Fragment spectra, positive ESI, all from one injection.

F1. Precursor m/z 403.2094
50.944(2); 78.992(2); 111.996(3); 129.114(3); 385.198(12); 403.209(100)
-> The ion is C21H32NaO6+. Retention time: 3.1 min.
Annotated peaks: m/z 385.198 C21H30NaO5+ (loss of H2O); m/z 403.209 C21H32NaO6+ precursor

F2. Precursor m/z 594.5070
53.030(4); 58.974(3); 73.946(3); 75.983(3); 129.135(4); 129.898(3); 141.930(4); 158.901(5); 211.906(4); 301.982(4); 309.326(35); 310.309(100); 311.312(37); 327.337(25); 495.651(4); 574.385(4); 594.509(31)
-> [M+Na]+ of Cer 34:0;O4, C34H69NO5. This ion alone may not settle the call. Retention time: 9.8 min.
Annotated peaks: m/z 310.309 C20H40NO+; m/z 594.509 C34H69NNaO5+ precursor

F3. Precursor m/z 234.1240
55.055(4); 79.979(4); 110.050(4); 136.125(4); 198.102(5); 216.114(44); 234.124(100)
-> C12H16N3O2+; most likely C12H15N3O2 as [M+H]+. No structure assigned. Retention time: 2.3 min.
Annotated peaks: m/z 55.055 C4H7+ (loss of C8H9N3O2); m/z 198.102 C12H12N3+ (loss of 2 H2O); m/z 216.114 C12H14N3O+ (loss of H2O); m/z 234.124 C12H16N3O2+ precursor

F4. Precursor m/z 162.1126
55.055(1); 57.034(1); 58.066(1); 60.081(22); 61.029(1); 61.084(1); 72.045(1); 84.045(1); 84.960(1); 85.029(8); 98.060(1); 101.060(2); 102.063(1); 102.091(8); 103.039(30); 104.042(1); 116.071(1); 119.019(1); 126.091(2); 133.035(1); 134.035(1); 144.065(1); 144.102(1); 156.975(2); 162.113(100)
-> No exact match. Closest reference: 5-Aminovaleric acid betaine, C[N+](C)(C)CCCCC(=O)[O-] ([M+H]+ 160.1332), shifted by +1.9793 (+O -CH2). So [M+H]+ of C7H15NO3. The link is tentative. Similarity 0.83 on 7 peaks. Retention time: 0.3 min.
Annotated peaks: m/z 55.055 C4H7+ (loss of C3H9NO3); m/z 57.034 C3H5O+ (loss of C4H11NO2); m/z 60.081 C3H10N+ (loss of C4H6O3); m/z 61.029 C2H5O2+ (loss of C5H11NO); m/z 85.029 C4H5O2+ (loss of C3H11NO); m/z 101.060 C5H9O2+ (loss of C2H7NO); m/z 103.039 C4H7O3+ (loss of C3H9N); m/z 162.113 C7H16NO3+ precursor

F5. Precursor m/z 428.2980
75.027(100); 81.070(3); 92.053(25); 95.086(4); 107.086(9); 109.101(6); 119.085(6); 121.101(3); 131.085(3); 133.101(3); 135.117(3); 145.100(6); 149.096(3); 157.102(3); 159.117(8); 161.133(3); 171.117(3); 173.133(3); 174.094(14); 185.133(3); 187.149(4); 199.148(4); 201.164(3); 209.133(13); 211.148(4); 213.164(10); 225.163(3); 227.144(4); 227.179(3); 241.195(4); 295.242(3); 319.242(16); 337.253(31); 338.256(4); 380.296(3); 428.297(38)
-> Tentative composition C27H42NOS+. Retention time: 5.1 min.
Annotated peaks: m/z 75.027 C3H7S+; m/z 92.053 C3H10NS+; m/z 107.086 C8H11+; m/z 109.101 C8H13+; m/z 119.085 C9H11+; m/z 145.100 C11H13+; m/z 159.117 C12H15+; m/z 174.094 C8H16NOS+; m/z 187.149 C14H19+; m/z 199.148 C15H19+; m/z 209.133 C16H17+; m/z 213.164 C16H21+; m/z 319.242 C24H31+ (loss of C3H11NOS); m/z 337.253 C24H33O+ (loss of C3H9NS); m/z 428.297 C27H42NOS+ precursor

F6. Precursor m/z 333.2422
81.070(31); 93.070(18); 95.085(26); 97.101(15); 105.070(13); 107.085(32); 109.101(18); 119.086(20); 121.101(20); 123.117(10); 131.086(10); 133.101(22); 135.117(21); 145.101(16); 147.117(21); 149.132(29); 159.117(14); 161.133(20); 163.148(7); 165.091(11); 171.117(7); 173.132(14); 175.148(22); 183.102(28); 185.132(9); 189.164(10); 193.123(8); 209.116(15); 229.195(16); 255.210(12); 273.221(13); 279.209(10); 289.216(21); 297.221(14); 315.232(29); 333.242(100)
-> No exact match. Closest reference: a known compound, CC(C=O)=CCCC(C)C1CCC(C)C12CC=C(C)C(O)C2 ([M+H-H2O]+ 287.2369), shifted by +46.0055 (+CH2O2). Ion formula C21H33O3+. The link is tentative. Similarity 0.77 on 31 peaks. Retention time: 4.2 min.
Annotated peaks: m/z 81.070 C6H9+; m/z 93.070 C7H9+; m/z 95.085 C7H11+; m/z 105.070 C8H9+; m/z 107.085 C8H11+; m/z 109.101 C8H13+; m/z 119.086 C9H11+; m/z 121.101 C9H13+; m/z 123.117 C9H15+; m/z 131.086 C10H11+; m/z 133.101 C10H13+; m/z 135.117 C10H15+ (loss of C11H18O3); m/z 145.101 C11H13+ (loss of C10H20O3); m/z 147.117 C11H15+ (loss of C10H18O3); m/z 149.132 C11H17+ (loss of C10H16O3); m/z 159.117 C12H15+ (loss of C9H18O3); m/z 161.133 C12H17+ (loss of C9H16O3); m/z 163.148 C12H19+ (loss of C9H14O3); m/z 165.091 C10H13O2+ (loss of C11H20O); m/z 171.117 C13H15+ (loss of C8H18O3); m/z 173.132 C13H17+ (loss of C8H16O3); m/z 175.148 C13H19+ (loss of C8H14O3); m/z 185.132 C14H17+ (loss of C7H16O3); m/z 189.164 C14H21+ (loss of C7H12O3); m/z 193.123 C12H17O2+ (loss of C9H16O); m/z 229.195 C17H25+ (loss of C4H8O3); m/z 315.232 C21H31O2+ (loss of H2O); m/z 333.242 C21H33O3+ precursor

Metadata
Organism or sample type: Rattus
Acquired on: Q Exactive
Preparation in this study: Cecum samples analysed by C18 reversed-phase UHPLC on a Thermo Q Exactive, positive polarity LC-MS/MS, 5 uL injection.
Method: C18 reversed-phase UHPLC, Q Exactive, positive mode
Material: cecum
Study: SEED - Rat Cecum
Tags: SEED, CMI, rat, cecum
Accession: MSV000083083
